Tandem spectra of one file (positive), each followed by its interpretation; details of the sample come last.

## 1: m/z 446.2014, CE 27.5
above 50% of base peak: [120.0809 166.0862 [C9H12NO2+]]
4-15%: [103.0544 [C8H7+]]
below 4%: [91.0583 131.0490 163.0391 149.0595 360.0278]
-> Precursor ion composition C20H32NO10+; no structure assigned.

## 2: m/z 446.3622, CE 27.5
above 50% of base peak: [446.3620 [C28H48NO3+ (precursor)] 360.3253 [C24H42NO+ (C4H6O2 lost)]]
15-50%: [87.0445 [C4H7O2+]]
4-15%: [248.2006 [C16H26NO+] 122.0600 [C7H8NO+] 234.1849 [C15H24NO+] 218.1900 [C15H24N+]]
below 4%: [342.3154 [C24H40N+] 361.3287 135.0676 232.2059 [C16H26N+] 244.2057 [C17H26N+] 106.0654 [C7H8N+] 120.0809 206.1898 260.2007 148.0756 57.0707 107.0732 220.2055 69.0706]
-> Tentative composition C28H48NO3+. Confidence 0.83.

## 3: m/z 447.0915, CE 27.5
above 50% of base peak: [303.0494 [C15H11O7+]]
4-15%: [73.0291 [C3H5O2+] 229.0491 [C13H9O4+] 304.0526 153.0180 [C7H5O4+]]
below 4%: [137.0233 257.0443 165.0179]
-> Composition C21H19O11+; not identified further. Class: Flavonoids. Confidence 1.00.

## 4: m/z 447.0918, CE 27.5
above 50% of base peak: [343.0443 [C17H11O8+]]
15-50%: [393.0600 [C21H13O8+ (3 H2O lost)] 447.0918 [C21H19O11+ (precursor)] 313.0338 [C16H9O7+] 411.0706 [C21H15O9+ (2 H2O lost)]]
4-15%: [297.0386 [C16H9O6+] 153.0181 [C7H5O4+] 329.0285 [C16H9O8+] 369.0602 [C19H13O8+ (C2H6O3 lost)] 314.0411 341.0648 [C18H13O7+] 286.0463 203.0338 [C11H7O4+] 301.0346 [C15H9O7+] 351.0499 [C19H11O7+ (C2H8O4 lost)] 269.0439 [C15H9O5+] 296.0314 347.0548 [C20H11O6+]]
below 4%: [285.0394 295.0597 344.0476 385.0562 255.0292 323.0545 353.0287 243.0287 273.0389 315.0488]
-> Composition C21H19O11+; not identified further. Confidence 1.00.

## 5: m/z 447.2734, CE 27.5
above 50% of base peak: [447.2732 [C26H39O6+ (precursor)]]
15-50%: [81.0340 [C5H5O+] 67.0549 [C5H7+] 79.0548 [C6H7+] 93.0703 [C7H9+] 91.0546 [C7H7+] 135.1166 [C10H15+] 95.0495 [C6H7O+] 81.0704 [C6H9+] 193.1221 [C12H17O2+] 55.0550 [C4H7+] 105.0700 [C8H9+] 107.0857 [C8H11+]]
4-15%: [119.0856 [C9H11+] 355.2254 83.0861 [C6H11+] 429.2636 [C26H37O5+ (H2O lost)] 97.1014 [C7H13+] 131.0855 [C10H11+] 69.0706 [C5H9+] 129.0699 [C10H9+] 95.0858 [C7H11+] 157.1008 [C12H13+] 121.0649 [C8H9O+] 163.1113 [C11H15O+] 97.0651 [C6H9O+] 107.0494 [C7H7O+] 83.0497 [C5H7O+]]
-> Composition C26H39O6+; not identified further. Confidence 0.99.

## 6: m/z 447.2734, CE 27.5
above 50% of base peak: [447.2736 [C26H39O6+ (precursor)]]
15-50%: [81.0340 [C5H5O+] 67.0549 [C5H7+] 79.0548 [C6H7+] 93.0703 [C7H9+] 95.0495 [C6H7O+] 91.0546 [C7H7+] 81.0704 [C6H9+] 135.1166 [C10H15+] 193.1220 [C12H17O2+] 107.0858 [C8H11+] 55.0551 [C4H7+]]
4-15%: [105.0701 [C8H9+] 119.0855 [C9H11+] 83.0860 [C6H11+] 95.0859 [C7H11+] 131.0854 [C10H11+] 429.2640 [C26H37O5+ (H2O lost)] 69.0706 [C5H9+] 129.0699 [C10H9+] 355.2269 [C23H31O3+ (C3H8O3 lost)] 107.0494 [C7H7O+] 403.2471 [C24H35O5+ (C2H4O lost)] 145.1010 [C11H13+] 121.1012 [C9H13+] 97.1015 [C7H13+] 329.2103 [C21H29O3+] 83.0496 [C5H7O+]]
-> Composition C26H39O6+; not identified further. Confidence 0.99.

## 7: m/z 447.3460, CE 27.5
above 50% of base peak: [167.0702 [C9H11O3+]]
15-50%: [447.3466 [C28H47O4+ (precursor)] 69.0706 [C5H9+] 151.0752 [C9H11O2+] 429.3352 [C28H45O3+ (H2O lost)] 55.0550 [C4H7+]]
4-15%: [83.0860 [C6H11+] 81.0704 [C6H9+] 95.0859 [C7H11+] 205.0858 [C12H13O3+] 165.0547 [C9H9O3+] 137.0593 [C8H9O2+] 97.1015 [C7H13+] 57.0707 [C4H9+] 207.1006 189.0910 [C12H13O2+] 71.0861 [C5H11+] 165.0906 [C10H13O2+] 67.0550 [C5H7+] 93.0702 [C7H9+] 123.1168 [C9H15+] 109.1014 [C8H13+] 181.0860 [C10H13O3+] 193.0856 [C11H13O3+] 219.1011 [C13H15O3+] 411.3250 [C28H43O2+ (2 H2O lost)] 221.1165 [C13H17O3+] 179.0696 [C10H11O3+]]
-> Composition C28H47O4+; not identified further. Confidence 0.91.

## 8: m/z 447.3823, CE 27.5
above 50% of base peak: [447.3824 [C29H51O3+ (precursor)] 69.0706 [C5H9+] 165.0909 [C10H13O2+] 83.0861 [C6H11+] 57.0706 [C4H9+] 97.1015 [C7H13+] 71.0862 [C5H11+] 111.1170 [C8H15+]]
15-50%: [55.0550 [C4H7+] 181.0857 [C10H13O3+] 85.1017 [C6H13+] 139.0751 [C8H11O2+] 125.1324 [C9H17+] 429.3729 [C29H49O2+ (H2O lost)] 430.3798 [C29H50O2+•]]
4-15%: [153.0906 [C9H13O2+] 151.0750 [C9H11O2+] 169.0854 [C9H13O3+] 135.0802 [C9H11O+] 177.0902 [C11H13O2+] 81.0704 [C6H9+] 149.0232 205.1224 [C13H17O2+] 137.0964 [C9H13O+] 191.1064 [C12H15O2+] 149.0961 [C10H13O+] 95.0859 [C7H11+] 67.0548 [C5H7+]]
-> Ion C29H51O3+, likely [M+H]+ of C29H50O3; structure open. Confidence 0.72.
Structure candidates for C29H50O3 [M+H]+, most likely first: Tocopherylquinone, CC1=C(C)C(=O)C(CCC(C)(O)CCCC(C)CCCC(C)CCCC(C)C)=C(C)C1=O (30%); Cc1c(O)c(C)c2c(c1CO)OC(C)(CCCC(C)CCCC(C)CCCC(C)C)CC2 (16%); CC1=C(C)C2(O)OC(C)(CCCC(C)CCCC(C)CCCC(C)C)CCC2=C(C)C1=O (10%); CC1=C(C)C2=C(CCC(C)(CCCC(C)CCCC(C)CCCC(C)C)O2)C(C)(O)C1=O (7%); Cc1c(C)c2c(c(C)c1OO)CCC(C)(CCCC(C)CCCC(C)CCCC(C)C)O2 (6%); other (31%)

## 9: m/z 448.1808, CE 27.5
above 50% of base peak: [448.1811 [C19H30NO11+ (precursor)] 152.0704 [C8H10NO2+]]
15-50%: [108.0810 [C7H10N+] 106.0654 [C7H8N+] 170.0811 [C8H12NO3+] 124.0758 [C7H10NO+] 430.1711 [C19H28NO10+ (H2O lost)] 134.0599 [C8H8NO+]]
4-15%: [136.0756 [C8H10NO+] 89.0602 [C4H9O2+] 85.0290 [C4H5O2+] 97.0287 [C5H5O2+] 69.0342 [C4H5O+] 123.0677 81.0341 [C5H5O+] 127.0392 [C6H7O3+] 71.0498 [C4H7O+] 79.0548 [C6H7+]]
below 4%: [287.0539 109.0287 [C6H5O2+] 96.0815 [C6H10N+] 124.0394 [C6H6NO2+] 145.0495 92.0498 148.0603 99.0442 163.0391 67.0548]
-> Composition C19H30NO11+; not identified further. Confidence 0.99.

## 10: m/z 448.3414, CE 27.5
above 50% of base peak: [448.3415 [C27H46NO4+ (precursor)]]
15-50%: [418.3309 [C26H44NO3+ (CH2O lost)] 386.3412 [C26H44NO+ (CH2O3 lost)]]
4-15%: [360.3255 [C24H42NO+ (C3H4O3 lost)] 400.3203 [C26H42NO2+ (CH4O2 lost)] 248.2007 [C16H26NO+] 260.2005 [C17H26NO+]]
below 4%: [274.2161 [C18H28NO+] 148.0755 [C9H10NO+] 135.0677 [C8H9NO+•] 272.2006 [C18H26NO+] 430.3315 [C27H44NO3+ (H2O lost)] 286.2161 [C19H28NO+] 106.0654 [C7H8N+] 149.0836 306.2057 [C18H28NO3+] 372.3275 [C25H42NO+ (C2H4O3 lost)] 374.3406 71.0863 [C5H11+] 160.0753 [C10H10NO+] 162.0911 [C10H12NO+] 57.0706 [C4H9+] 120.0809 [C8H10N+] 174.0907 [C11H12NO+] 69.0705 [C5H9+] 118.0650 [C8H8N+] 120.0444 [C7H6NO+] 206.0803]
-> The ion is best explained as C27H46NO4+.

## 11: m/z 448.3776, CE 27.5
above 50% of base peak: [276.2317 [C18H30NO+]]
4-15%: [274.2162 [C18H28NO+] 430.3671 [C28H48NO2+ (H2O lost)] 120.0808 [C8H10N+] 162.0912 [C10H12NO+]]
below 4%: [122.0965 98.0967 277.2347]
-> Tentative composition C28H50NO3+. Confidence 0.88.

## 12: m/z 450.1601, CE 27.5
above 50% of base peak: [89.0601 [C4H9O2+]]
15-50%: [97.0287 [C5H5O2+] 135.0650 [C5H11O4+] 127.0388 [C6H7O3+] 145.0493 [C6H9O4+] 124.0757 71.0498 [C4H7O+] 85.0289 [C4H5O2+] 109.0286 [C6H5O2+]]
4-15%: [288.0581 261.0966 [C11H17O7+] 81.0340 [C5H5O+] 69.0341 [C4H5O+] 137.0232 [C7H5O3+] 99.0443 [C5H7O2+] 91.0545 [C7H7+] 287.0545 [C15H11O6+] 107.0493 [C7H7O+] 243.0859 [C11H15O6+]]
below 4%: [163.0385 53.0393 123.0442 270.1343 111.0438 288.1460 215.0916 197.0811 83.0495]
-> Ion C18H28NO12+, likely [M+NH4]+ of C18H24O12; structure open. Confidence 0.99.

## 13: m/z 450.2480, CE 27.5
above 50% of base peak: [193.0857 [C11H13O3+]]
15-50%: [105.0700 [C8H9+]]
4-15%: [133.0645 [C9H9O+] 165.0910 [C10H13O2+] 79.0546 [C6H7+] 304.0536 91.0545 [C7H7+] 137.0598 [C8H9O2+] 85.0289 [C4H5O2+] 93.0704 [C7H9+] 150.0676 67.0549 [C5H7+] 105.0338 [C7H5O+] 167.1063 [C10H15O2+]]
below 4%: [81.0703 70.0656 95.0494 95.0857 109.0651 259.1688 194.0891 103.0542 118.0409 55.0549 131.0491 71.0861 121.0649 71.0495]
-> Ion C24H36NO7+, likely [M+NH4]+ of C24H32O7; structure open. Confidence 0.94.
Structure candidates for C24H32O7 [M+NH4]+, most likely first: C=CCc1cc(OC)c(OC(C)C(OC)c2cc(OC)c(OC)c(OC)c2)c(OC)c1 (in silico) (12%); C=CCc1cc(OC)c(OC(C)C(OCC)c2cc(OC)c(O)c(OC)c2)c(OC)c1 (in silico) (3%); other (85%)

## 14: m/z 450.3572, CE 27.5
above 50% of base peak: [361.3093 [C24H41O2+ (C3H7NO2 lost)]]
below 4%: [57.0706 362.3130 71.0862 207.1743 81.0705 95.0495 123.0441 235.1688]
-> Tentative composition C27H48NO4+. Confidence 0.80.

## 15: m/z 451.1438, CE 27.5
above 50% of base peak: [127.0389 [C6H7O3+] 85.0289 [C4H5O2+]]
15-50%: [109.0286 [C6H5O2+] 99.0443 [C5H7O2+] 145.0493 [C6H9O4+] 81.0340 [C5H5O+] 103.0393 [C4H7O3+] 69.0342 [C4H5O+] 259.0962 [C15H15O4+] 191.0699 [C11H11O3+] 97.0287 [C5H5O2+]]
4-15%: [271.0805 [C12H15O7+] 187.0598 [C8H11O5+] 215.0700 [C13H11O3+] 97.0649 [C6H9O+] 73.0291 [C3H5O2+] 83.0497 [C5H7O+] 217.0872 [C13H13O3+] 161.0593 [C10H9O2+] 53.0393 [C4H5+] 71.0498 [C4H7O+] 163.0390 [C9H7O3+] 111.0442 [C6H7O2+] 433.1357 [C18H25O12+ (H2O lost)] 175.0750 [C11H11O2+] 213.0902 231.1009 [C14H15O3+] 187.0755 [C12H11O2+]]
-> Composition C18H27O13+; not identified further. Confidence 1.00.

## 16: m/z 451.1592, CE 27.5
above 50% of base peak: [259.0962 [C15H15O4+] 163.0388 [C9H7O3+]]
15-50%: [97.0651 [C6H9O+] 207.0285 [C10H7O5+] 215.0699 [C13H11O3+]]
4-15%: [135.0438 [C8H7O2+] 69.0706 [C5H9+] 173.0233 145.0283 [C9H5O2+] 127.0390 [C6H7O3+] 161.0233 [C9H5O3+] 79.0548 [C6H7+] 241.0858 [C15H13O3+] 117.0335 [C8H5O+] 85.0288 [C4H5O2+] 111.0441 [C6H7O2+]]
below 4%: [193.0492 83.0498 231.1010 69.0340 89.0388 99.0439 175.0383 95.0493 217.0499 67.0548 81.0339 109.0283]
-> Tentative composition C22H27O10+. Confidence 0.82.

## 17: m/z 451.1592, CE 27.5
above 50% of base peak: [259.0961 [C15H15O4+] 163.0388 [C9H7O3+]]
15-50%: [97.0651 [C6H9O+]]
4-15%: [135.0438 [C8H7O2+] 69.0705 [C5H9+] 145.0281 [C9H5O2+] 79.0548 [C6H7+] 127.0389 [C6H7O3+] 215.0697 [C13H11O3+] 117.0336 [C8H5O+] 85.0289 [C4H5O2+] 134.0361 173.0227 89.0389 [C7H5+]]
below 4%: [67.0550 109.0287 161.0235 107.0492 69.0341 99.0442 260.0992 55.0186 81.0339 164.0420]
-> Ion C22H27O10+, likely [M+H]+ of C22H26O10; structure open. Class: Organooxygen compounds. Confidence 0.71.

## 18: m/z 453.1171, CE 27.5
above 50% of base peak: [191.0336 [C10H7O4+] 123.0441 [C7H7O2+]]
15-50%: [137.0232 [C7H5O3+] 343.0809 [C18H15O7+] 301.0702 [C16H13O6+] 163.0388 [C9H7O3+] 313.0703 [C17H13O6+] 147.0438 [C9H7O2+]]
4-15%: [165.0547 [C9H9O3+] 135.0439 [C8H7O2+] 259.0604 [C14H11O5+] 207.0652 [C11H11O4+] 317.0650 [C16H13O7+] 411.1076 [C22H19O8+ (C2H2O lost)] 161.0596 [C10H9O2+] 271.0600 [C15H11O5+] 119.0491 [C8H7O+] 107.0492 [C7H7O+] 203.0340 [C11H7O4+]]
below 4%: [453.1179 [C24H21O9+ (precursor)] 221.0443 165.0185 179.0342 95.0493 192.0369 91.0547 85.0288 233.0438]
-> Composition C24H21O9+; not identified further. Class: Flavonoids. Confidence 1.00.

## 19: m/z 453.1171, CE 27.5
above 50% of base peak: [191.0336 [C10H7O4+] 123.0441 [C7H7O2+]]
15-50%: [137.0232 [C7H5O3+] 343.0809 [C18H15O7+] 301.0702 [C16H13O6+] 163.0388 [C9H7O3+] 313.0703 [C17H13O6+] 147.0438 [C9H7O2+]]
4-15%: [165.0547 [C9H9O3+] 135.0439 [C8H7O2+] 259.0604 [C14H11O5+] 207.0652 [C11H11O4+] 317.0650 [C16H13O7+] 411.1076 [C22H19O8+ (C2H2O lost)] 161.0596 [C10H9O2+] 271.0600 [C15H11O5+] 119.0491 [C8H7O+] 107.0492 [C7H7O+] 203.0340 [C11H7O4+]]
below 4%: [453.1179 [C24H21O9+ (precursor)] 221.0443 165.0185 179.0342 95.0493 192.0369 91.0547 85.0288 233.0438]
-> Composition C24H21O9+; not identified further. Class: Flavonoids. Confidence 1.00.

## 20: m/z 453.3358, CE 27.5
above 50% of base peak: [453.3355 [C30H45O3+ (precursor)] 381.2784 [C26H37O2+ (C4H8O lost)] 95.0859 [C7H11+]]
15-50%: [313.2516 69.0342 [C4H5O+] 81.0704 [C6H9+] 107.0857 [C8H11+] 109.1014 [C8H13+] 119.0856 [C9H11+] 67.0550 [C5H7+] 121.1012 [C9H13+] 133.1011 [C10H13+] 95.0495 [C6H7O+] 93.0703 [C7H9+] 435.3245 [C30H43O2+ (H2O lost)] 159.1167 [C12H15+] 311.2363 [C22H31O+] 145.1010 [C11H13+] 105.0701 [C8H9+] 161.1322 [C12H17+] 239.1484 157.1011 [C12H13+] 363.2672 [C26H35O+ (C4H10O2 lost)] 89.0601 69.0706 [C5H9+] 245.1898 [C17H25O+] 123.1168 [C9H15+] 171.1168 [C13H15+]]
-> Composition C30H45O3+; not identified further. Class: Prenol lipids. Confidence 1.00.

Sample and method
Study organism: Houttuynia cordata
MS platform: Q Exactive
Title: Reference metabolome of Houttuynia cordata, several tissues, redundant spectra removed
